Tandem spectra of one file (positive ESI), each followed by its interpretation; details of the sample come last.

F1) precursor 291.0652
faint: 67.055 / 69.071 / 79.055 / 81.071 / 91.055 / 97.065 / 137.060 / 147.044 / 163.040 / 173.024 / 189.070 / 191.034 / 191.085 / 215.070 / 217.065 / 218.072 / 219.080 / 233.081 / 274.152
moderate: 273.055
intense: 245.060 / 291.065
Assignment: Composition C18H11O4+; not identified further. Confidence 1.00. Collision energy 27.5.

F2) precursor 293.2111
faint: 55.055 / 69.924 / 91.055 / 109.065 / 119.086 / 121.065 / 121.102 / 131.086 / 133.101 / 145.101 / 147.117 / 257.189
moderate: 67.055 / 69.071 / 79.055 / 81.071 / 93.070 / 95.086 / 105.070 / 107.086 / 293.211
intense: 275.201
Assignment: Likely formula C18H28O3 ([M+H]+, ion C18H29O3+). Class: Fatty Acyls. Confidence 0.81. Collision energy 27.5.

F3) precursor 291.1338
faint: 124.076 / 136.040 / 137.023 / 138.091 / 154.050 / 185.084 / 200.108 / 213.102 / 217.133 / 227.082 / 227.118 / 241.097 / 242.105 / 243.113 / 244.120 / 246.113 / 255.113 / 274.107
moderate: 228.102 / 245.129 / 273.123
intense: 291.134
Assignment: Likely formula C15H18N2O4 ([M+H]+, ion C15H19N2O4+). Confidence 0.78. Collision energy 27.5.

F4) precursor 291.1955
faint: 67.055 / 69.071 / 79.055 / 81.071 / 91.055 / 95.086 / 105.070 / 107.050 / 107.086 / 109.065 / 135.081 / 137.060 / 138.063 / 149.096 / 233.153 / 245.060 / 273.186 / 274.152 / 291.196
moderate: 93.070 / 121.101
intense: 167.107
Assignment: Composition C18H27O3+; not identified further. Confidence 1.00. Collision energy 27.5.

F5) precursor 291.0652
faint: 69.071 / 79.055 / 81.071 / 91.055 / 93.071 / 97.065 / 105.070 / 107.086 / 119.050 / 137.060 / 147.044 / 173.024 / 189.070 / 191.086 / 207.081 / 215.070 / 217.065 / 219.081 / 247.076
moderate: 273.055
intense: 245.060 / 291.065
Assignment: Composition C18H11O4+; not identified further. Confidence 1.00. Collision energy 27.5.

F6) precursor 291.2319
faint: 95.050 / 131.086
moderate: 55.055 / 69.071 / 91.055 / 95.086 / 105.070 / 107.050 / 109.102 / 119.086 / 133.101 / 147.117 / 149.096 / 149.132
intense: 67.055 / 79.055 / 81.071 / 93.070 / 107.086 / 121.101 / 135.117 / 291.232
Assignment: Composition C19H31O2+; not identified further. Confidence 1.00. Collision energy 27.5.

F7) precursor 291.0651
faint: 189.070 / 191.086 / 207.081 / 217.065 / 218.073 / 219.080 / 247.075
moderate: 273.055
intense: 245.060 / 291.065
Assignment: Composition C18H11O4+; not identified further. Confidence 1.00. Collision energy 27.5.

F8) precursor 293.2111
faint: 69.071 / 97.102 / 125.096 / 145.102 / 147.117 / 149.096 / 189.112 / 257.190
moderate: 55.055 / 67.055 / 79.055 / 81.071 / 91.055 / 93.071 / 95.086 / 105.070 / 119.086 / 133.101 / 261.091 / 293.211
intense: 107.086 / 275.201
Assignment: Composition C18H29O3+; not identified further. Class: Fatty Acyls. Confidence 1.00. Collision energy 27.5.

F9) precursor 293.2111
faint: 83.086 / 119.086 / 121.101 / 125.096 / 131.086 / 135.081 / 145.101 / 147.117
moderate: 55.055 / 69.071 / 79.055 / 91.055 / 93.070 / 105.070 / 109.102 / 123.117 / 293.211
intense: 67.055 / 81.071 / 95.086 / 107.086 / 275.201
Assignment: Composition C18H29O3+; not identified further. Class: Fatty Acyls. Confidence 1.00. Collision energy 27.5.

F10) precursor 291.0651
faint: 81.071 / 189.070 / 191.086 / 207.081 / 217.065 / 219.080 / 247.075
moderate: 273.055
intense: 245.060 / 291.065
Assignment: Composition C18H11O4+; not identified further. Confidence 1.00. Collision energy 27.5.

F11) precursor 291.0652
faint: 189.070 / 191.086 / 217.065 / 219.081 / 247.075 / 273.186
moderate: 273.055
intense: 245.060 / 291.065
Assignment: Composition C18H11O4+; not identified further. Confidence 1.00. Collision energy 27.5.

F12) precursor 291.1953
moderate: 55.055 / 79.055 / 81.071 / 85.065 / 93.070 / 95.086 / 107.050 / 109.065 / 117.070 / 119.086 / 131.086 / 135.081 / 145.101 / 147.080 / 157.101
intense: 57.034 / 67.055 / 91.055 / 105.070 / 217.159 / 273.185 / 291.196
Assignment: Composition C18H27O3+; not identified further. Confidence 1.00. Collision energy 27.5.

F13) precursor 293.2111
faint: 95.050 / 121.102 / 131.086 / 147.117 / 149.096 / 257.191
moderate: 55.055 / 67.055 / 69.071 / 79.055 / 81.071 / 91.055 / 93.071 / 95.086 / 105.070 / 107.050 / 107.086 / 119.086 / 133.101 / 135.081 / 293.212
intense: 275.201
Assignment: Composition C18H29O3+; not identified further. Confidence 0.99. Collision energy 27.5.

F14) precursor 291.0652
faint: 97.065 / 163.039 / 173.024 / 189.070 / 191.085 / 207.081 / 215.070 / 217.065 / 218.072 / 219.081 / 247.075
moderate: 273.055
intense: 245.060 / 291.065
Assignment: Likely formula C18H10O4 ([M+H]+, ion C18H11O4+). Confidence 0.81. Collision energy 27.5.

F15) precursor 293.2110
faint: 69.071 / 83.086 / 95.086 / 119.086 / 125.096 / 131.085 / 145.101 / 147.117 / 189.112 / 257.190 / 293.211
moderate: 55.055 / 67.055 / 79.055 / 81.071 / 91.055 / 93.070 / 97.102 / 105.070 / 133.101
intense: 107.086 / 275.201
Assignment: Composition C18H29O3+; not identified further. Confidence 0.98. Collision energy 27.5.

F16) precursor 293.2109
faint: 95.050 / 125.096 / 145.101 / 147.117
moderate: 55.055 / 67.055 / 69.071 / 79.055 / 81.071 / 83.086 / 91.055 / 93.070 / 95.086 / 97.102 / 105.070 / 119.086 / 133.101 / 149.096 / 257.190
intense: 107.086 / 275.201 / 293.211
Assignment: Composition C18H29O3+; not identified further. Confidence 0.99. Collision energy 27.5.

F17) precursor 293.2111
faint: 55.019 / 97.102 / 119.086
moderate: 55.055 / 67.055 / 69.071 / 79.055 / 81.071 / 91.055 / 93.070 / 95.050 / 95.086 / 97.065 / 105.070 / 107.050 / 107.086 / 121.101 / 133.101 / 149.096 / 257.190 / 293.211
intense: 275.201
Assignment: Composition C18H29O3+; not identified further. Class: Fatty Acyls. Confidence 1.00. Collision energy 27.5.

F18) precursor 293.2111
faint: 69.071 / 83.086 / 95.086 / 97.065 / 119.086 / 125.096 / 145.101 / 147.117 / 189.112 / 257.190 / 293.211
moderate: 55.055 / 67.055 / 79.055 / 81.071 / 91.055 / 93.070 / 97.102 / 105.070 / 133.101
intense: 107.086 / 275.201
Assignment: Composition C18H29O3+; not identified further. Class: Fatty Acyls. Confidence 0.99. Collision energy 27.5.

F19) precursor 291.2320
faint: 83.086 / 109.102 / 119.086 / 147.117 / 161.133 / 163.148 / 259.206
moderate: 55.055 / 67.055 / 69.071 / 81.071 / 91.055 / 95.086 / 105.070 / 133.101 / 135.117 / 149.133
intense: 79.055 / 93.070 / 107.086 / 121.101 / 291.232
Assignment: Composition C19H31O2+; not identified further. Class: Fatty Acyls. Confidence 1.00. Collision energy 27.5.

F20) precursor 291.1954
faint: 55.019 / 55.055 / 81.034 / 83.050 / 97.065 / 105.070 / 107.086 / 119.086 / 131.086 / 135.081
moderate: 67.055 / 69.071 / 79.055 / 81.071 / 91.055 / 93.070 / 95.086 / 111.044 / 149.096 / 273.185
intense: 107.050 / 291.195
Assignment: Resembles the [M+H]+ spectrum of FA 18:4 (m/z 277.2162); the precursor differs by +O -H2. 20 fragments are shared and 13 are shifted. Formula C18H26O3, [M+H]+. Most simply CH2 oxidized to a carbonyl, position undetermined. The formula is firmer than the structure. Collision energy 27.5.

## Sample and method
Study organism: Musa balbisiana
Mass spectrometer: Q Exactive
Title: Reference metabolome of Musa balbisiana, several tissues, redundant spectra removed
